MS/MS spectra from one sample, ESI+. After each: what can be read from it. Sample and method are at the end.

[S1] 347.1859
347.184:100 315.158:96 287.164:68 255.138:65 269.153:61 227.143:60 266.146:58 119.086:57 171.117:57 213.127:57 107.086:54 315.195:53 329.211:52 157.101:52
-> Composition C20H27O5+; not identified further. (p = 1.00). tR 585 s.

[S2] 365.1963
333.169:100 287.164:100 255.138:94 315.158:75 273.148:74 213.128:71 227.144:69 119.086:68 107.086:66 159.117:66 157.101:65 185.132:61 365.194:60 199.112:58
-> Likely formula C20H28O6 ([M+H]+, ion C20H29O6+). (p = 0.73). tR 573 s.

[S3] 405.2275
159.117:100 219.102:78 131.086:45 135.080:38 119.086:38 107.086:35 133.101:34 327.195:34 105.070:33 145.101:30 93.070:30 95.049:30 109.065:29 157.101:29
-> Composition C23H33O6+; not identified further. (p = 1.00). tR 581 s.

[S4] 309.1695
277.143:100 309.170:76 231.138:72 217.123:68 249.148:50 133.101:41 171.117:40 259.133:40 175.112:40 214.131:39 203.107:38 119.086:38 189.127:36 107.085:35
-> Composition C17H25O5+; not identified further. (p = 1.00). tR 569 s.

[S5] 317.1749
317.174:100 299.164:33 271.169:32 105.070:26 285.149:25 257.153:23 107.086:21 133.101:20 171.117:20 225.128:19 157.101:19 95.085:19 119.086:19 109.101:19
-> Composition C19H25O4+; not identified further. (p = 0.99). tR 570 s.

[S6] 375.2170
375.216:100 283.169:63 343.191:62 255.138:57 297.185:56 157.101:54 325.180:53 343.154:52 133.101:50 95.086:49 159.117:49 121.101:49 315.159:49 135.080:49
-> Composition C22H31O5+; not identified further. (p = 1.00). tR 587 s.

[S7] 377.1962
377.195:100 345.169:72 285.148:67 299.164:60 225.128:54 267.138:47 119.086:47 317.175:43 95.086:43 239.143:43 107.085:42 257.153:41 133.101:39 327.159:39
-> Composition C21H29O6+; not identified further. Likely class: Prenol lipids. (p = 1.00). tR 578 s.

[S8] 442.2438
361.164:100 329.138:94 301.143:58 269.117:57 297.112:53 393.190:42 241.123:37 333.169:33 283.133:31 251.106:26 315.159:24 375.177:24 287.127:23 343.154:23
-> Likely formula C22H32O8 ([M+NH4]+, ion C22H36NO8+). (p = 0.99). tR 580 s.

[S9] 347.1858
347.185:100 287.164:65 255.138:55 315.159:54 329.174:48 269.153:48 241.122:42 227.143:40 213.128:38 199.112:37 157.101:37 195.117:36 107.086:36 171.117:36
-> Composition C20H27O5+; not identified further. (p = 1.00). tR 571 s.

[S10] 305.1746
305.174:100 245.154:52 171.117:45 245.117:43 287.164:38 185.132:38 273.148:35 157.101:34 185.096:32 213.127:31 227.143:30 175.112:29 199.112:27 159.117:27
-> Composition C18H25O4+; not identified further. (p = 1.00). tR 570 s.

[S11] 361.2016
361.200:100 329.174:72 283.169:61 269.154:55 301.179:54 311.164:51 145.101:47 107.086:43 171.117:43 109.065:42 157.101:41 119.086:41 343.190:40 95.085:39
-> Composition C21H29O5+; not identified further. (p = 1.00). tR 586 s.

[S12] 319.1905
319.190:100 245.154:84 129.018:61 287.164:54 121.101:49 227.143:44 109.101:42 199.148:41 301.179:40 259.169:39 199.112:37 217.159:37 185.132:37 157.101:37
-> Composition C19H27O4+; not identified further. (p = 1.00). tR 584 s.

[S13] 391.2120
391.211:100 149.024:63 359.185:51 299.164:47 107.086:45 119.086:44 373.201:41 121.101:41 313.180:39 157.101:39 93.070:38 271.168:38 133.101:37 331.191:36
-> Composition C22H31O6+; not identified further. Likely class: Prenol lipids. (p = 0.99). tR 575 s.

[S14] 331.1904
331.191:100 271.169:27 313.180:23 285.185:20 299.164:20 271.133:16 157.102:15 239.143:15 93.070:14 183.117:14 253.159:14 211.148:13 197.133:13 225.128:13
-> Composition C20H27O4+; not identified further. (p = 1.00). tR 576 s.

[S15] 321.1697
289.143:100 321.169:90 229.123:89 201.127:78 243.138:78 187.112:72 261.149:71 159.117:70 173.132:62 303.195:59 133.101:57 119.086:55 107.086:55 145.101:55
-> Composition C18H25O5+; not identified further. (p = 1.00). tR 573 s.

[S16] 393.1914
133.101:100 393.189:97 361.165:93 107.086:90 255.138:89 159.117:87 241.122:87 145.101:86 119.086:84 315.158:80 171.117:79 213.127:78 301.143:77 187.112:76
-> Composition C21H29O7+; not identified further. (p = 0.97). tR 569 s.

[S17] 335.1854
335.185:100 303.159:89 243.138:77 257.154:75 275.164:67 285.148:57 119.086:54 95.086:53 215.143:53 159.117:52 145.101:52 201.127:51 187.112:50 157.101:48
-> Composition C19H27O5+; not identified further. (p = 1.00). tR 565 s.

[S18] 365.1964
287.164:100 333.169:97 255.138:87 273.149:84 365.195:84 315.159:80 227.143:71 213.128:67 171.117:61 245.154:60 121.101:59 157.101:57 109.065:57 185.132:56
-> Composition C20H29O6+; not identified further. (p = 1.00). tR 567 s.

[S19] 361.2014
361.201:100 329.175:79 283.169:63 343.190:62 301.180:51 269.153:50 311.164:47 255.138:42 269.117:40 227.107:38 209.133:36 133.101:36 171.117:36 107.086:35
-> Composition C21H29O5+; not identified further. (p = 1.00). tR 566 s.

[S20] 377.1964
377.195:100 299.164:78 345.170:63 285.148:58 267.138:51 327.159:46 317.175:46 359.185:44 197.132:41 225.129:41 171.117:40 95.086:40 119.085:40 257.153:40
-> Composition C21H29O6+; not identified further. Likely class: Prenol lipids. (p = 1.00). tR 565 s.

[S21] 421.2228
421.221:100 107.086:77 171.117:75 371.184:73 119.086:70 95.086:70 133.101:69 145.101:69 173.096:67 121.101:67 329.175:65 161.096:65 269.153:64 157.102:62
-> Composition C23H33O7+; not identified further. (p = 1.00). tR 584 s.

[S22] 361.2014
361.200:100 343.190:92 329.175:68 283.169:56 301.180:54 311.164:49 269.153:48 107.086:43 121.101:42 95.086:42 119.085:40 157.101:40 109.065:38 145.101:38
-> Composition C21H29O5+; not identified further. (p = 1.00). tR 579 s.

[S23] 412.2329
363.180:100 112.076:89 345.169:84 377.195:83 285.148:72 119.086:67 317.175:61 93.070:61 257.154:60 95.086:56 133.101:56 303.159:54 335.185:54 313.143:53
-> Composition C21H34NO7+; not identified further. (p = 0.98). tR 570 s.

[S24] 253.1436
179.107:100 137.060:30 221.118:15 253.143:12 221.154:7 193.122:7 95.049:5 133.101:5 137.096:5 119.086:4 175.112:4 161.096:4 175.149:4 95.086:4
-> Likely formula C14H20O4 ([M+H]+, ion C14H21O4+). (p = 0.87). tR 575 s.

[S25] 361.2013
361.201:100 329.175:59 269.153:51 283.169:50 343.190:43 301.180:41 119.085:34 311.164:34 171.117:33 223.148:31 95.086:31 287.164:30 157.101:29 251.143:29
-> Composition C21H29O5+; not identified further. (p = 1.00). tR 572 s.

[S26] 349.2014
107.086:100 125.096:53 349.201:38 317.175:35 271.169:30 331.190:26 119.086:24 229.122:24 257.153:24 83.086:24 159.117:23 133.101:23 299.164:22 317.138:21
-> Composition C20H29O5+; not identified further. (p = 1.00). tR 570 s.

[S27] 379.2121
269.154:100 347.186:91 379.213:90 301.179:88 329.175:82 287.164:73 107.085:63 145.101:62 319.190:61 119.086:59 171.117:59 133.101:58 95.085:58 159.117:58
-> Likely formula C21H30O6 ([M+H]+, ion C21H31O6+). (p = 0.87). tR 583 s.

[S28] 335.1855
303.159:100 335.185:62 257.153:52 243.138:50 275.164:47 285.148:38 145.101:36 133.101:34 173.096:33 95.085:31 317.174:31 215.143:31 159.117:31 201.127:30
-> Composition C19H27O5+; not identified further. (p = 1.00). tR 577 s.

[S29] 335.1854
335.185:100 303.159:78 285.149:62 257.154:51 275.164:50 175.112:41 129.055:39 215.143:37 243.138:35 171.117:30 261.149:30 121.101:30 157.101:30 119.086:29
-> Composition C19H27O5+; not identified further. (p = 0.99). tR 583 s.

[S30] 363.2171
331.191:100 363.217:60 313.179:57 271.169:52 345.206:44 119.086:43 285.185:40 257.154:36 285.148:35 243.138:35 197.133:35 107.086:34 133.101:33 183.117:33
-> Likely formula C21H30O5 ([M+H]+, ion C21H31O5+). (p = 0.72). tR 585 s.

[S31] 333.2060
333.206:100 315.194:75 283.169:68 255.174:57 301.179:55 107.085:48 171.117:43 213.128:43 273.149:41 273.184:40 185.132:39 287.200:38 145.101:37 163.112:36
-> Composition C20H29O4+; not identified further. (p = 1.00). tR 588 s.

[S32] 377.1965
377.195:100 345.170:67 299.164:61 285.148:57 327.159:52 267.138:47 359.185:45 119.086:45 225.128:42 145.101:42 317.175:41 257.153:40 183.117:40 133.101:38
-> Composition C21H29O6+; not identified further. Likely class: Prenol lipids. (p = 1.00). tR 571 s.

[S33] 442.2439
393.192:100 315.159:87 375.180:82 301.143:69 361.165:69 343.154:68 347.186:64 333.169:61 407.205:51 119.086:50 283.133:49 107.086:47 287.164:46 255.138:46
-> Likely formula C22H32O8 ([M+NH4]+, ion C22H36NO8+). (p = 0.94). tR 567 s.

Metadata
Source given for the study: environmental samples
Mass spectrometer: Q Exactive
Study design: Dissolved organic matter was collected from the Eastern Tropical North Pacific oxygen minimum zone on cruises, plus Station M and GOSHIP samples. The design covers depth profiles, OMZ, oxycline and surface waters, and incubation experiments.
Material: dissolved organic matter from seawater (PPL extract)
Extract: solid phase extraction (PPL), methanol
Method: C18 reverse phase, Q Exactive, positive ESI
Dataset: Lab ETNP 2017 and 2018
Accession: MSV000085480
